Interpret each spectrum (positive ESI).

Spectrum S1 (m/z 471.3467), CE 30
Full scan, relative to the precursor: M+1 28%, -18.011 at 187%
above 33% of base peak	109.1014 [C8H13+]; 127.1118 [C8H15O+]
8-33%	135.1170 [C10H15+]; 184.1695; 197.1320 [C15H17+]; 253.1952 [C19H25+]; 269.2267 [C20H29+]; 270.2782; 297.2211 [C21H29O+]; 331.3324; 371.3617; 409.3448
below 8%	172.0427; 351.2668
Call: Composition C30H47O4+; not identified further. RT 667 s.
Chance of each structure for C30H46O4 [M+H]+: 0.21 CC1(C)CCCC(C)(C2CCC3(C)C2C(=O)CC2C4(C)CCC(=O)C(C)(C)C4C(=O)CC23C)O1; 0.06 CC1(C)CCCC(C)(C2C3CC4(C)C5CCC6C(C)(CCC(O)C6(C)C)C5=CCC24C(=O)O3)O1; 0.73 something else

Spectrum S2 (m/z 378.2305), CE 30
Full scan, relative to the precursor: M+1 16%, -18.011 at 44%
above 33% of base peak	126.0221 [C2H8NO3S+]
8-33%	149.0744; 170.1175
below 8%	57.0707 [C4H9+]; 69.0706 [C5H9+]; 81.0705 [C6H9+]; 83.0860 [C6H11+]; 95.0859 [C7H11+]; 97.1017 [C7H13+]; 109.1012 [C8H13+]; 127.1119 [C8H15O+]; 217.1953; 272.2582; 316.2849
Call: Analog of FA 13:1 amide of taurine; mass difference +58.0419, +C3H6O. 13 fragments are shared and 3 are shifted. Ion C18H36NO5S+, neutral C18H35NO5S. The link is tentative. RT 691 s.

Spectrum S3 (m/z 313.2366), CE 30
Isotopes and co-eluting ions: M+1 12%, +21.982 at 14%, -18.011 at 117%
above 33% of base peak	85.1017 [C6H13+]; 113.0963 [C7H13O+]
8-33%	57.0707 [C4H9+]; 71.0862 [C5H11+]; 81.0706 [C6H9+]; 95.0860 [C7H11+]; 99.0808 [C6H11O+]; 109.1013 [C8H13+]; 121.1016 [C9H13+]; 139.1117 [C9H15O+]; 147.1165 [C11H15+]; 165.1273 [C11H17O+]; 277.2172 [C18H29O2+]; 295.2269 [C18H31O3+]
Call: Composition C18H33O4+; not identified further. RT 669 s.

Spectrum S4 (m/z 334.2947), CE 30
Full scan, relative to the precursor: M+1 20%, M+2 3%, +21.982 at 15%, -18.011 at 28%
above 33% of base peak	228.2322 [C14H30NO+]; 334.2953 [precursor]
8-33%	229.2354; 316.2849 [C18H38NO3+]
below 8%	88.0762 [C4H10NO+]; 102.0918
Call: Ion C18H40NO4+, likely [M+H]+ of C18H39NO4; structure open. Class: Organonitrogen compounds. RT 684 s.
Chance of each structure for C18H39NO4 [M+H]+: 0.17 CCCCCCCCCCN(CCO)CCOCCOCCO (in silico); 0.83 something else

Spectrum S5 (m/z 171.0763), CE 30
above 33% of base peak	84.0449 [C4H6NO+]; 130.0500 [C5H8NO3+]
8-33%	72.0450 [C3H6NO+]; 89.0714 [C3H9N2O+]; 148.9770
below 8%	83.0861; 131.0535; 148.0185
Call: Composition C7H11N2O3+; not identified further. Class: Carboxylic acids and derivatives. RT 692 s.
Chance of each structure for C7H12N2O4 [M+H-H2O]+: 0.30 Aceglutamide, CC(=O)NC(CCC(N)=O)C(=O)O; 0.70 something else

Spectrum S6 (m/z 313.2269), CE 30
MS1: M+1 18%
above 33% of base peak	228.1257 [C14H16N2O+•]
8-33%	184.0997 [C12H12N2+•]; 229.1319; 255.1494 [C16H19N2O+]
below 8%	57.0707 [C4H9+]; 85.1017 [C6H13+]; 113.0963; 197.1072; 225.1384; 256.1527; 281.2016; 282.2053; 313.2271 [precursor]
Call: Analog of N-(4-Methylpentan-2-yl)-N-phenylbenzene-1,4-diamine (CC(C)CC(C)N(c1ccccc1)c1ccc(N)cc1); mass difference +44.0262, +C2H4O. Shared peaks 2, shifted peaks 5. That gives C20H28N2O ([M+H]+). Treat the relationship as a lead only. RT 687 s.

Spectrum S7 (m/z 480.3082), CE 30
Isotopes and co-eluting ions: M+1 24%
above 33% of base peak	104.1073 [C5H14NO+]; 339.2891 [C21H39O3+]
8-33%	62.0608 [C2H8NO+]; 184.0734 [C5H15NO4P+]; 308.2950 [C20H38NO+]; 340.2926; 421.1325; 439.1449
below 8%	81.0706 [C6H9+]; 83.0862; 86.0969 [C5H12N+]; 95.0863; 109.1012 [C8H13+]; 155.0102 [C3H8O5P+]
Call: Composition C23H47NO7P+; not identified further. Class: Glycerophospholipids. RT 673 s.

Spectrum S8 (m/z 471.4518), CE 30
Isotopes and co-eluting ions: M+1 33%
above 33% of base peak	331.3322 [C19H43N2O2+]; 371.3633 [C22H47N2O2+]; 471.4526 [precursor]
8-33%	184.1698 [C11H22NO+]; 270.2790 [C17H36NO+]
below 8%	84.0814 [C5H10N+]; 128.1072 [C7H14NO+]; 184.0730; 219.1746; 288.2913; 313.3203; 314.3057 [C19H40NO2+]; 332.3368; 372.3670
Call: Ion C28H59N2O3+, likely [M+H]+ of C28H58N2O3; structure open. RT 687 s.

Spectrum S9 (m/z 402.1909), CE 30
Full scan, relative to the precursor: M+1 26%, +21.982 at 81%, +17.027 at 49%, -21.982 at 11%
above 33% of base peak	209.1173 [C12H17O3+]; 234.1125 [C13H16NO3+]
8-33%	135.0805 [C9H11O+]; 161.0964 [C11H13O+]; 173.0964 [C12H13O+]
below 8%	56.0503 [C3H6N+]; 100.0397 [C4H6NO2+]; 147.0808 [C10H11O+]; 210.1201; 235.1150
Call: Composition C22H28NO6+; not identified further. Class: Benzene and substituted derivatives. RT 694 s.

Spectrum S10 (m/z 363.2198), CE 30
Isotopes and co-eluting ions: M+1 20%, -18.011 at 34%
above 33% of base peak	57.0707 [C4H9+]; 67.0549 [C5H7+]; 69.0705 [C5H9+]; 81.0704 [C6H9+]; 83.0861 [C6H11+]; 93.0702 [C7H9+]; 95.0859 [C7H11+]; 97.1016 [C7H13+]; 107.0857 [C8H11+]; 109.1015 [C8H13+]; 119.0857 [C9H11+]; 121.1013 [C9H13+]; 135.1166 [C10H15+]; 147.1171 [C11H15+]
Call: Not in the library, but it fragments like FA 18:1 offset by +79.9568 = +O3S. (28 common, 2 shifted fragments) So [M+H]+ of C18H34O5S. Suggests sulfate added. The link is tentative. RT 693 s.

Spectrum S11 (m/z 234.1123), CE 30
above 33% of base peak	88.0222; 104.1075; 105.0704 [C8H9+]; 135.0806 [C9H11O+]; 161.0961 [C11H13O+]; 173.0966 [C12H13O+]; 188.1070 [C12H14NO+]; 193.0491; 211.9402; 216.1383; 234.1124 [precursor]
8-33%	107.0495 [C7H7O+]; 145.1013 [C11H13+]; 194.0818 [C10H12NO3+]
Call: Composition C13H16NO3+; not identified further. RT 696 s.

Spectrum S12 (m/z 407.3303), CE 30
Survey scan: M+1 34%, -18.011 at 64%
above 33% of base peak	253.1948 [C19H25+]
8-33%	97.1016 [C7H13+]; 109.1015 [C8H13+]; 123.1168 [C9H15+]; 157.1009 [C12H13+]; 171.1170 [C13H15+]; 197.1323 [C15H17+]; 254.1984; 279.2115 [C21H27+]; 293.2272 [C22H29+]; 297.2209; 311.2358; 323.2354; 407.3298 [precursor]
Call: Composition C29H43O+; not identified further. RT 668 s.

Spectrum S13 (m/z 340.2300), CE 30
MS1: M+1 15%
above 33% of base peak	135.0805 [C9H11O+]; 165.0369 [C9H9OS+]; 277.1617; 295.1716
8-33%	167.0525 [C9H11OS+]; 231.0982
below 8%	69.0704 [C5H9+]; 85.1016 [C6H13+]; 109.1017 [C8H13+]; 133.0652 [C9H9O+]; 134.0716; 151.0753 [C9H11O2+]; 179.0525 [C10H11OS+]; 296.1759
Call: Composition C19H34NO2S+; not identified further. RT 678 s.

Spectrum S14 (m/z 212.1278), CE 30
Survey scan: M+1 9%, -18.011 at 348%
above 33% of base peak	109.1015 [C8H13+]
8-33%	86.0968 [C5H12N+]; 156.0655 [C7H10NO3+]; 166.1226 [C10H16NO+]
below 8%	67.0549 [C5H7+]; 69.0708 [C5H9+]; 70.0659 [C4H8N+]; 76.0400 [C2H6NO2+]; 81.0707 [C6H9+]; 98.0609 [C5H8NO+]; 110.1052; 128.0710 [C6H10NO2+]; 171.1496; 195.0774
Call: Ion C11H18NO3+, likely [M+H]+ of C11H17NO3; structure open. Class: Carboxylic acids and derivatives. RT 668 s.

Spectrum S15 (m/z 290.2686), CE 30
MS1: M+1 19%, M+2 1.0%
above 33% of base peak	228.2321 [C14H30NO+]; 290.2690 [precursor]
below 8%	88.0762 [C4H10NO+]; 102.0917 [C5H12NO+]; 229.2356; 272.2585 [C16H34NO2+]
Call: Ion C16H36NO3+, likely [M+H]+ of C16H35NO3; structure open. RT 679 s.
Chance of each structure for C16H35NO3 [M+H]+: 0.23 N,N-bis(2-hydroxyethyl)dodecan-1-amine oxide, CCCCCCCCCCCC[N+]([O-])(CCO)CCO; 0.21 2-[decyl-[2-(2-hydroxyethoxy)ethyl]amino]ethanol, CCCCCCCCCCN(CCO)CCOCCO; 0.05 1-[bis(2-hydroxyethyl)amino]dodecan-2-ol, CCCCCCCCCCC(O)CN(CCO)CCO; 0.51 something else

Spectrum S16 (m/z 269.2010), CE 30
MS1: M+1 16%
above 33% of base peak	184.0996 [C12H12N2+•]; 185.1074 [C12H13N2+]
8-33%	136.0617; 211.1244 [C14H15N2+]; 269.1992 [precursor]
below 8%	57.0707; 105.0702 [C8H9+]; 137.0653; 212.1258; 227.1433; 228.2327
Call: [M+H]+ of C18H24N2: 6PPD, CC(C)CC(C)Nc1ccc(Nc2ccccc2)cc1. Class: Organonitrogen compounds. RT 701 s.
Chance of each structure for C18H24N2 [M+H]+: 0.93 6PPD, CC(C)CC(C)Nc1ccc(Nc2ccccc2)cc1; 0.07 something else

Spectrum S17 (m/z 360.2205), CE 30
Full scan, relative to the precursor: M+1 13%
above 33% of base peak	126.0221 [C2H8NO3S+]
8-33%	81.0705 [C6H9+]; 95.0860 [C7H11+]
below 8%	67.0550 [C5H7+]; 69.0706 [C5H9+]; 109.1017 [C8H13+]; 121.1013 [C9H13+]; 123.1171 [C9H15+]; 133.1015; 135.1169 [C10H15+]; 161.1324 [C12H17+]; 217.1946; 235.2051; 261.1259
Call: Ion C18H34NO4S+, likely [M+H]+ of C18H33NO4S; structure open. Class: Fatty Acyls. RT 690 s.

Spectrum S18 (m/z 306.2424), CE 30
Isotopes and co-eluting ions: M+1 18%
above 33% of base peak	219.1744 [C15H23O+]
8-33%	220.1777
below 8%	88.0762 [C4H10NO+]
Call: Composition C19H32NO2+; not identified further. Class: Benzene and substituted derivatives. RT 687 s.

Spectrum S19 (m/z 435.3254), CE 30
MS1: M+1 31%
above 33% of base peak	109.1015 [C8H13+]; 253.1952 [C19H25+]; 281.2267 [C21H29+]; 333.2577 [C25H33+]; 376.3125 [C28H40+•]; 391.3359 [C29H43+]
8-33%	95.0859 [C7H11+]; 127.1120 [C8H15O+]; 159.1168 [C12H15+]; 185.1332 [C14H17+]; 187.1482 [C14H19+]; 197.1326 [C15H17+]; 279.2106 [C21H27+]; 293.2271 [C22H29+]
Call: Best ion formula, uncertain: C30H43O2+. RT 667 s.

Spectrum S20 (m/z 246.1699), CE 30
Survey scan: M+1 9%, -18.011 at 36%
above 33% of base peak	69.0706 [C5H9+]; 76.0399 [C2H6NO2+]; 135.1170 [C10H15+]
8-33%	57.0707 [C4H9+]; 83.0861 [C6H11+]; 93.0703 [C7H9+]; 97.0652 [C6H9O+]; 104.1074 [C5H14NO+]; 107.0859 [C8H11+]; 153.1274 [C10H17O+]; 228.1595 [C12H22NO3+]
below 8%	79.0546 [C6H7+]; 113.0349; 176.9724
Call: Composition C12H24NO4+; not identified further. Class: Carboxylic acids and derivatives. RT 697 s.

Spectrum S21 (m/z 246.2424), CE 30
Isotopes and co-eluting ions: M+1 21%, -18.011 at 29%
above 33% of base peak	246.2426 [precursor]
below 8%	57.0706 [C4H9+]; 70.0658; 88.0761; 102.0917; 106.0866; 228.2321 [C14H30NO+]
Call: Composition C14H32NO2+; not identified further. RT 671 s.

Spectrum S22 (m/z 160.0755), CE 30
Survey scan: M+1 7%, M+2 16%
above 33% of base peak	145.0522 [C9H7NO+•]; 160.0755 [precursor]
8-33%	72.0814; 114.0916; 117.0575 [C8H7N+•]; 118.0656 [C8H8N+]; 118.0865; 128.0495 [C9H6N+]; 146.0596 [C9H8NO+]
below 8%	86.0969; 114.0552; 129.0578; 132.0445 [C8H6NO+]; 132.0808 [C9H10N+]
Call: Best ion formula, uncertain: C10H10NO+. RT 670 s.

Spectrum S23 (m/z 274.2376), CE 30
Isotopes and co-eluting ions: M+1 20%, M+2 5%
above 33% of base peak	274.2379 [precursor]
8-33%	73.0290 [C3H5O2+]; 88.0762 [C4H10NO+]; 202.2166 [C12H28NO+]; 218.1540; 228.2321 [C14H30NO+]
below 8%	95.0862 [C7H11+]; 102.0917 [C5H12NO+]; 126.1279 [C8H16N+]; 133.1015 [C10H13+]; 137.1324 [C10H17+]; 161.1327 [C12H17+]; 179.1431 [C12H19O+]; 229.2352
Call: Composition C15H32NO3+; not identified further. RT 700 s.

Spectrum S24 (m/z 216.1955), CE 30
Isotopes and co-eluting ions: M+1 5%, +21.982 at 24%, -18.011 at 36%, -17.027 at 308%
above 33% of base peak	81.0704 [C6H9+]; 83.0861 [C6H11+]; 97.1016 [C7H13+]; 151.9383; 163.1480 [C12H19+]; 181.1589 [C12H21O+]
8-33%	69.0705 [C5H9+]; 95.0860 [C7H11+]; 97.0653 [C6H9O+]; 107.0857 [C8H11+]; 111.0807 [C7H11O+]; 121.1012 [C9H13+]; 125.0963; 198.1853 [C12H24NO+]
Call: Composition C12H26NO2+; not identified further. RT 670 s.

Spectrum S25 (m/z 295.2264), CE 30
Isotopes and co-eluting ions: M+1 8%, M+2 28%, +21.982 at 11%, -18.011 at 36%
above 33% of base peak	71.0862 [C5H11+]; 99.0807 [C6H11O+]; 151.1117 [C10H15O+]; 277.2164 [C18H29O2+]; 295.2269 [precursor]
8-33%	67.0550 [C5H7+]; 81.0704 [C6H9+]; 95.0861 [C7H11+]; 105.0701 [C8H9+]; 107.0858 [C8H11+]; 109.1014 [C8H13+]; 121.1015 [C9H13+]; 165.1274 [C11H17O+]; 219.1742 [C15H23O+]
Call: Composition C18H31O3+; not identified further. Class: Fatty Acyls. RT 669 s.

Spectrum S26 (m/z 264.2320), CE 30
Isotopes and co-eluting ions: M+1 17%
above 33% of base peak	219.1743 [C15H23O+]
8-33%	220.1776
Call: Composition C17H30NO+; not identified further. Class: Benzene and substituted derivatives. RT 685 s.

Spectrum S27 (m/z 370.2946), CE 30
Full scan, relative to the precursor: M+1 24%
above 33% of base peak	72.0814 [C4H10N+]; 370.2951 [precursor]
8-33%	123.1170 [C9H15+]
below 8%	81.0703 [C6H9+]; 98.0970 [C6H12N+]; 217.1433
Call: Neutral formula C21H39NO4 ([M+H]+); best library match Methyl 1,2,2,6,6-pentamethyl-4-piperidinyl sebacate, SMILES COC(=O)CCCCCCCCC(=O)OC1CC(C)(C)N(C)C(C)(C)C1. RT 697 s.

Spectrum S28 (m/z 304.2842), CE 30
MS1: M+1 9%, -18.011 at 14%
above 33% of base peak	106.0866 [C4H12NO2+]; 286.2743 [C17H36NO2+]; 304.2847 [precursor]
8-33%	69.0706 [C5H9+]; 97.1016 [C7H13+]; 118.0866 [C5H12NO2+]
below 8%	81.0706 [C6H9+]; 83.0861 [C6H11+]; 88.0764 [C4H10NO+]; 107.0907; 111.1169 [C8H15+]; 253.8804; 268.2628; 287.2770
Call: Ion C17H38NO3+, likely [M+H]+ of C17H37NO3; structure open. Class: Organonitrogen compounds. RT 694 s.
Chance of each structure for C17H37NO3 [M+H]+: 0.14 CCCCCCCCCCCC(O)CN(CCO)CCO (in silico); 0.03 CCCCCCCCCC(O)CCCN(CCO)CCO (in silico); 0.83 something else

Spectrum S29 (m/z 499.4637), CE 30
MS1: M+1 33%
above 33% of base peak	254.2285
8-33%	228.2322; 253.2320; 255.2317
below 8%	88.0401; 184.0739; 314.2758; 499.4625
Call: Not annotated. RT 675 s.

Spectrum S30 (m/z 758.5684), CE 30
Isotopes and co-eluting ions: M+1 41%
above 33% of base peak	184.0734 [C5H15NO4P+]
below 8%	86.0969 [C5H12N+]
Call: Lipid PC 34:2 (C42H80NO8P, [M+H]+); chains and positions are not fixed. RT 690 s.

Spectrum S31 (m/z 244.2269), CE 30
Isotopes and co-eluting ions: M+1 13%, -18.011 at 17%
above 33% of base peak	226.2165 [C14H28NO+]; 244.2273 [precursor]
8-33%	227.2201
below 8%	57.0706 [C4H9+]; 70.0659; 86.0607; 93.0705; 100.0760 [C5H10NO+]; 112.0507; 113.0349; 118.0868; 121.1014; 180.9558
Call: Ion C14H30NO2+, likely [M+H]+ of C14H29NO2; structure open. RT 691 s.

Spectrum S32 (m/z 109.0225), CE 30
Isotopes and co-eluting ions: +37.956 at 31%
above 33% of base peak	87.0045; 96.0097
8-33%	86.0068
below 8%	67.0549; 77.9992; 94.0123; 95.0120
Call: Not annotated. RT 675 s.

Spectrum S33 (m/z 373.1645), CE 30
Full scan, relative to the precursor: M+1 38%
above 33% of base peak	133.0649 [C9H9O+]
8-33%	105.0704 [C8H9+]; 145.0650 [C10H9O+]
below 8%	107.0495 [C7H7O+]; 121.0654 [C8H9O+]; 134.0678; 135.0807; 148.0034; 163.0757
Call: Composition C21H25O6+; not identified further. RT 701 s.

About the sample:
Organism or sample type: Mus musculus
MS platform: Thermo Q Exactive Orbitrap
This injection: material: kidney; method: positive mode; time: day 21 after surgery; treatment: sham surgery; strain: C57BL/6; chromatography: Reversed phase; ACQUITY UPLC® HSS T3 column
Title: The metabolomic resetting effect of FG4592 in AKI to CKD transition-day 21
